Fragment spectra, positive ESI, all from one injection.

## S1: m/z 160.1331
89.0415	4
96.0826	3
98.0985	4
100.0753	2	C5H10NO+ (loss of C3H8O)
101.0597	37	C5H9O2+ (loss of C3H9N)
102.0649	4
114.0717	2
114.0866	4
116.1064	4	C6H14NO+ (loss of C2H4O)
127.0448	2
128.0473	3
134.0778	4
145.0627	4
146.0857	3
160.1322	100	C8H18NO2+ (precursor)
ID: Ion formula C8H18NO2+; adduct and structure open. Observed at 0.3 min.

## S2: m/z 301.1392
108.0460	7
140.0693	7
154.0492	6	C7H8NO3+ (loss of C6H13NO3)
162.0560	7
165.0637	9
180.0982	6
185.0922	8	C8H13N2O3+ (loss of C5H8O3)
193.0972	17	C10H13N2O2+ (loss of C3H8O4)
194.1030	11	C7H16NO5+ (loss of C6H5NO)
211.1095	6
213.0874	100	C9H13N2O4+ (loss of C4H8O2)
214.0903	14
237.0859	8	C11H13N2O4+ (loss of C2H8O2)
242.1250	28	C11H18N2O4+•
257.0766	29	C10H13N2O6+ (loss of C3H8)
286.1155	7
299.1581	7
301.1398	45	C13H21N2O6+ (precursor)
ID: C13H21N2O6+; most likely C13H20N2O6 as [M+H]+. No structure assigned. Observed at 0.4 min.

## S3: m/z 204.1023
92.0498	5	C6H6N+ (loss of C6H8O2)
106.0660	4	C7H8N+ (loss of C5H6O2)
107.0734	30	C7H9N+•
108.0778	5
126.0928	5
132.0804	6	C9H10N+ (loss of C3H4O2)
134.0597	9	C8H8NO+ (loss of C4H6O)
143.0751	4
144.0809	27	C10H10N+ (loss of C2H4O2)
145.0843	8
157.0882	4	C11H11N+•
158.0965	36	C11H12N+ (loss of CH2O2)
159.1008	8
174.0912	5	C11H12NO+ (loss of CH2O)
178.0856	4	C10H12NO2+ (loss of C2H2)
186.0908	18	C12H12NO+ (loss of H2O)
187.0974	11
204.1017	100	C12H14NO2+ (precursor)
ID: Ion formula C12H14NO2+; adduct and structure open. Observed at 0.4 min.
Structure candidates for C12H13NO2 [M+H]+, most likely first: 11% Cc1ccc(Cc2ccc(CO)o2)cn1 (in silico); 89% other

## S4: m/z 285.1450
138.0554	12	C7H8NO2+ (loss of C6H13NO3)
149.0705	5
151.0864	7
179.0807	6	C9H11N2O2+ (loss of C4H10O3)
195.0767	9
195.1128	9	C10H15N2O2+ (loss of C3H6O3)
197.0925	100	C9H13N2O3+ (loss of C4H8O2)
198.0953	8
211.1068	5
223.0709	4
224.1155	5
225.1226	5
226.1305	23	C11H18N2O3+•
239.1026	9	C11H15N2O4+ (loss of C2H6O)
241.0820	68	C10H13N2O5+ (loss of C3H8)
242.0835	7
270.1212	20	C12H18N2O5+•
285.1441	46	C13H21N2O5+ (precursor)
ID: [M+H]+ of C13H20N2O5. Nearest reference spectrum Palythene, CC=CNC1=C(OC)C(=NCC(=O)O)CC(O)(CO)C1; the fit is partial, so an isomer is as likely. The spectrum does not separate it from CCC=NC1=C(OC)C(=NCC(=O)O)CC(O)(CO)C1. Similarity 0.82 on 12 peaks. Observed at 0.4 min.

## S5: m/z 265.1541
101.0601	7	C5H9O2+ (loss of C9H12N2O)
123.0918	12	C7H11N2+ (loss of C7H10O3)
134.0983	6
136.0756	6	C8H10NO+ (loss of C6H11NO2)
147.0926	8	C9H11N2+ (loss of C5H10O3)
148.0754	8	C9H10NO+ (loss of C5H11NO2)
163.0858	11	C9H11N2O+ (loss of C5H10O2)
165.1023	100	C9H13N2O+ (loss of C5H8O2)
166.0855	44	C9H12NO2+ (loss of C5H9NO)
167.0859	11
168.0664	6	C8H10NO3+ (loss of C6H11N)
192.1048	6
207.1126	5	C11H15N2O2+ (loss of C3H6O)
218.1127	6
219.1129	5	C12H15N2O2+ (loss of C2H6O)
219.1462	7
263.1390	9
265.1541	91	C14H21N2O3+ (precursor)
ID: Best ion formula, uncertain: C14H21N2O3+. Observed at 0.6 min.

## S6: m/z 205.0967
91.0556	8
115.0547	31	C9H7+ (loss of C2H6N2O2)
117.0589	19
118.0657	100	C8H8N+ (piece *c1c[nH]c2ccccc12)
119.0672	8
130.0659	22	C9H8N+ indolylmethyl (quinolinium)
132.0813	37	C9H10N+ (piece *Cc1c[nH]c2ccccc12)
142.0647	32	C10H8N+ (loss of CH5NO2)
143.0731	43	C10H9N+•
144.0446	8
144.0807	58	C10H10N+ (loss of CH3NO2)
145.0824	7
146.0598	93	C9H8NO+ (loss of C2H5NO)
147.0631	11
159.0913	18	C10H11N2+ tryptophan immonium
162.0539	7
170.0613	19
188.0701	22	C11H10NO2+ (loss of NH3)
ID: Neutral formula C11H12N2O2 ([M+H]+); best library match Tryptophan, SMILES NC(Cc1c[nH]c2ccccc12)C(=O)O. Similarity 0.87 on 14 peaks. Observed at 0.9 min.

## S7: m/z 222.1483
95.0617	12
107.0732	39	C7H9N+•
109.0509	18
120.0779	11
121.0846	12
122.0620	9
122.0967	100	C8H12N+ (loss of C5H8O2)
123.0702	12
123.0943	13
126.0551	15	C6H8NO2+ (loss of C7H12)
135.0921	10
147.0972	21
148.0621	17
161.1065	15
164.0721	10
207.0414	10
220.1285	11
222.1474	52	C13H20NO2+ (precursor)
ID: Ion formula C13H20NO2+; adduct and structure open. Observed at 1.1 min.

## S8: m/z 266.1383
91.0526	10
103.0528	9
109.0757	12
120.0808	94	C8H10N+ (loss of C6H10O4)
121.0833	10
148.0750	36	C9H10NO+ (loss of C5H10O3)
161.0602	9	C10H9O2+ (loss of C4H11NO2)
162.0589	10
166.0869	12	C9H12NO2+ (loss of C5H8O2)
166.1218	9	C10H16NO+ (loss of C4H4O3)
180.1014	100	C10H14NO2+ (loss of C4H6O2)
196.1045	9
205.0947	11
220.0968	9	C12H14NO3+ (loss of C2H6O)
220.1348	14
221.1285	17
264.1546	15
266.1359	42	C14H20NO4+ (precursor)
ID: Ion formula C14H20NO4+; adduct and structure open. Observed at 1.5 min.

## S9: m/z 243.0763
105.0688	3
142.0624	3
149.0628	3
150.0964	3
169.0765	3
170.0605	11	C11H8NO+ (loss of C2H3NO2)
171.0620	4
179.0616	6
192.1131	3
196.0619	2
197.0704	100	C12H9N2O+ (loss of CH2O2)
198.0722	7
210.1196	3
214.0830	7
215.0806	36	C12H11N2O2+ (loss of CO)
216.0838	4
225.0665	4	C13H9N2O2+ (loss of H2O)
229.1071	7
ID: C13H11N2O3+; most likely C13H10N2O3 as [M+H]+. No structure assigned. Observed at 1.5 min.
Structure candidates for C13H10N2O3 [M+H]+, most likely first: 8% Cc1nc(C(=O)O)cc2c1[nH]c1ccc(O)cc12 (in silico); 4% 5-(6-hydroxy-1H-indol-3-yl)-1H-pyrrole-2-carboxylic acid, O=C(O)c1ccc(-c2c[nH]c3cc(O)ccc23)[nH]1; 3% Cc1nc(C(=O)O)cc2c1[nH]c1cc(O)ccc12 (in silico); 3% 5-(4-hydroxy-1H-indol-3-yl)-1H-pyrrole-2-carboxylic acid, O=C(O)c1ccc(-c2c[nH]c3cccc(O)c23)[nH]1; 82% other

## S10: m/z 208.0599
116.0502	24	C8H6N+ (loss of C2H4O4)
117.0518	4
134.0600	16	C8H8NO+ (loss of C2H2O3)
135.0612	3
144.0443	45	C9H6NO+ (loss of CH2O2 + H2O)
145.0475	4
148.0390	9	C8H6NO2+ (loss of C2H4O2)
162.0549	100	C9H8NO2+ (loss of CH2O2)
163.0579	10
ID: C10H10NO4+; most likely C10H9NO4 as [M+H]+. No structure assigned. Observed at 1.7 min.
Structure candidates for C10H9NO4 [M+H]+, most likely first: 14% 2-(7-hydroxy-2-oxo-1,3-dihydroindol-3-yl)acetic acid, O=C(O)CC1C(=O)Nc2c(O)cccc21; 5% 2-(6-hydroxy-2-oxo-1,3-dihydroindol-3-yl)acetic acid, O=C(O)CC1C(=O)Nc2cc(O)ccc21; 3% 2-(5-hydroxy-2-oxo-1,3-dihydroindol-3-yl)acetic acid, O=C(O)CC1C(=O)Nc2ccc(O)cc21 (in silico); 78% other

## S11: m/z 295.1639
95.0607	9	C5H7N2+
101.0599	5	C5H9O2+ (loss of C10H14N2O2)
107.0606	4	C6H7N2+ (loss of C9H16O4)
119.0508	3
121.0779	3
132.0700	3
133.0760	23	C8H9N2+ (loss of C7H14O4)
136.0759	8	C8H10NO+ (loss of C7H13NO3)
149.1057	4
152.9989	3
171.0106	3
177.1018	9	C10H13N2O+ (loss of C5H10O3)
178.0891	4
195.1123	92	C10H15N2O2+ (loss of C5H8O2)
196.1134	13
249.1604	3
251.1348	4
295.1641	100	C15H23N2O4+ (precursor)
ID: Ion formula C15H23N2O4+; adduct and structure open. Observed at 1.9 min.

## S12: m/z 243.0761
115.0545	3
123.0509	3
136.1134	3
146.0547	2
157.0307	2
163.0823	3
169.0753	10	C11H9N2+ (loss of C2H2O3)
170.0592	21	C11H8NO+ (loss of C2H3NO2)
179.0593	8	C12H7N2+ (loss of CH2O2 + H2O)
180.0603	3
196.0655	4
196.0953	3
197.0697	100	C12H9N2O+ (loss of CH2O2)
198.0751	9
215.0807	41	C12H11N2O2+ (loss of CO)
216.0830	5
225.0636	5
243.0792	4
ID: C13H11N2O3+; most likely C13H10N2O3 as [M+H]+. No structure assigned. Observed at 2.0 min.
Structure candidates for C13H10N2O3 [M+H]+, most likely first: 8% Cc1nc(C(=O)O)cc2c1[nH]c1ccc(O)cc12 (in silico); 4% 5-(6-hydroxy-1H-indol-3-yl)-1H-pyrrole-2-carboxylic acid, O=C(O)c1ccc(-c2c[nH]c3cc(O)ccc23)[nH]1; 3% Cc1nc(C(=O)O)cc2c1[nH]c1cc(O)ccc12 (in silico); 3% 5-(4-hydroxy-1H-indol-3-yl)-1H-pyrrole-2-carboxylic acid, O=C(O)c1ccc(-c2c[nH]c3cccc(O)c23)[nH]1; 82% other

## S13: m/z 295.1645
95.0604	4	C5H7N2+
97.0761	2
101.0602	6	C5H9O2+ (loss of C10H14N2O2)
119.0488	3
121.0768	4
133.0755	19	C8H9N2+ (loss of C7H14O4)
134.0778	2
136.0749	9	C8H10NO+ (loss of C7H13NO3)
162.0404	2
177.1020	9	C10H13N2O+ (loss of C5H10O3)
195.1123	96	C10H15N2O2+ (loss of C5H8O2)
196.1161	11
197.1248	3
251.1371	2
277.1555	2
295.1646	100	C15H23N2O4+ (precursor)
ID: Best ion formula, uncertain: C15H23N2O4+. Observed at 2.0 min.

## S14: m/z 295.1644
95.0604	6	C5H7N2+
96.0516	2
101.0605	6	C5H9O2+ (loss of C10H14N2O2)
121.0759	6	C7H9N2+ (loss of C8H14O4)
132.0684	2
133.0760	21	C8H9N2+ (loss of C7H14O4)
135.0900	2
136.0746	4	C8H10NO+ (loss of C7H13NO3)
177.1015	8	C10H13N2O+ (loss of C5H10O3)
195.1116	82	C10H15N2O2+ (loss of C5H8O2)
196.1148	10
197.1272	3
249.1617	2
295.1631	100	C15H23N2O4+ (precursor)
ID: Ion formula C15H23N2O4+; adduct and structure open. Observed at 2.1 min.

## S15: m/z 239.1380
107.0606	37	C6H7N2+ (loss of C6H12O3)
118.0550	3
119.0589	13
120.0795	3
133.0750	5	C8H9N2+ (loss of C4H10O3)
137.1085	3
138.0923	3
147.0912	10	C9H11N2+ (loss of C3H8O3)
148.1014	3
149.0624	3
175.1221	100	C11H15N2+ (loss of CH2O2 + H2O)
176.1254	9
177.0531	3
177.1276	4
178.0461	3
221.1273	57	C12H17N2O2+ (loss of H2O)
222.1290	9
234.0453	3
ID: C12H19N2O3+; most likely C12H18N2O3 as [M+H]+. No structure assigned. Observed at 2.3 min.

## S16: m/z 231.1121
117.0609	3
118.0656	4	C8H8N+ (loss of C5H7NO2)
130.0663	15
143.0728	56	C10H9N+•
144.0785	12
146.0600	10	C9H8NO+ (loss of C4H7NO)
154.0649	12	C11H8N+ (loss of C2H7NO2)
155.0712	6
156.0803	17	C11H10N+ (loss of C2H5NO2)
157.0878	13	C11H11N+•
158.0963	100	C11H12N+ (loss of C2H3NO2)
159.0997	11
167.0729	9
168.0803	40	C12H10N+ (loss of CH5NO2)
169.0846	5
170.0933	3
188.0707	3	C11H10NO2+ (loss of C2H5N)
214.0836	6
ID: [M+H]+, C13H14N2O2, c12c([nH]c3ccccc13)C(C)NC(C(=O)O)C2, Tetrahydroharman-3-carboxylic acid [level 2]. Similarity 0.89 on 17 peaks. Observed at 2.5 min.

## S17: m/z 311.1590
101.0600	3	C5H9O2+
111.0557	6	C5H7N2O+
111.0913	3	C6H11N2+
112.0399	10	C5H6NO2+ (loss of C10H17NO3)
149.0710	3	C8H9N2O+ (loss of C7H14O4)
165.1014	2	C9H13N2O+ (loss of C6H10O4)
175.0853	2	C10H11N2O+ (loss of C5H12O4)
193.0961	28	C10H13N2O2+ (loss of C5H10O3)
194.1008	4
209.1267	12
210.0956	2
210.1293	3
211.1065	38	C10H15N2O3+ (loss of C5H8O2)
211.1389	3
212.1075	4
293.1469	11
309.1788	11
311.1588	100	C15H23N2O5+ (precursor)
ID: Best ion formula, uncertain: C15H23N2O5+. Observed at 2.7 min.

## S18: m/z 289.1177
123.0667	9
129.0682	9
155.0746	10
156.0802	11	C11H10N+ (loss of C4H7NO4)
167.0735	13	C12H9N+•
168.0790	25	C9H12O3+•
170.0953	100	C12H12N+ (loss of C3H5NO4)
171.1012	12
180.0796	17	C13H10N+ (loss of C2H7NO4)
181.0830	10
182.0988	14
188.0697	10	C11H10NO2+ (loss of C4H7NO2)
198.0921	11	C13H12NO+ (loss of C2H5NO3)
210.0911	14	C14H12NO+ (loss of CH5NO3)
214.0852	14	C13H12NO2+ (loss of C2H5NO2)
216.1003	31	C13H14NO2+ (loss of C2H3NO2)
226.0869	14	C14H12NO2+ (loss of CH5NO2)
272.0874	12
ID: C15H17N2O4+; most likely C15H16N2O4 as [M+H]+. No structure assigned. Observed at 2.7 min.
Structure candidates for C15H16N2O4 [M+H]+, most likely first: 49% O=C(O)CCC1NC(C(=O)O)Cc2c1[nH]c1ccccc21; 9% O=C(O)CCC1(C(=O)O)NCCc2c1[nH]c1ccccc21; 42% other

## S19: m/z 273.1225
103.0546	7	C8H7+ (loss of C7H10N2O3)
118.0527	15	C7H6N2+•
131.0477	6
150.0886	3
155.0852	10	C12H11+ (loss of C3H6N2O3)
158.1154	3
167.0711	5	C9H11O3+ (loss of C6H6N2)
168.0768	4
181.0878	3
182.0962	18	C13H12N+ (loss of C2H5NO3)
184.0079	4
184.0751	5	C12H10NO+ (loss of C3H7NO2)
209.1062	100	C14H13N2+ (loss of CH2O2 + H2O)
210.1095	20
229.1269	4
255.1120	55	C15H15N2O2+ (loss of H2O)
256.1145	11
271.1626	4
ID: C15H17N2O3+; most likely C15H16N2O3 as [M+H]+. No structure assigned. Observed at 2.8 min.

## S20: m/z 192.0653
101.0389	4	C8H5+ (loss of C2H5NO3)
104.0501	4	C7H6N+ (loss of C3H4O3)
118.0651	8	C8H8N+ (loss of C2H2O3)
128.0501	91	C9H6N+ (loss of CH2O2 + H2O)
129.0520	10
132.0445	24	C8H6NO+ (piece *C1C(O)=Nc2ccccc21)
133.0482	2
146.0603	100	C9H8NO+ (loss of CH2O2)
147.0628	11
ID: C10H9NO3, seen as [M+H]+. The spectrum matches (2-oxo-2,3-dihydro-1H-indol-3-yl)acetic acid, O=C(O)CC1C(O)=Nc2ccccc21 (MSI level 2). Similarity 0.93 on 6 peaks. Observed at 2.8 min.

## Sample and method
Organism or sample type: Homo sapiens
Instrument: maXis
Sample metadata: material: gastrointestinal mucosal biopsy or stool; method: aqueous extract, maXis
Title: Human dataset
MassIVE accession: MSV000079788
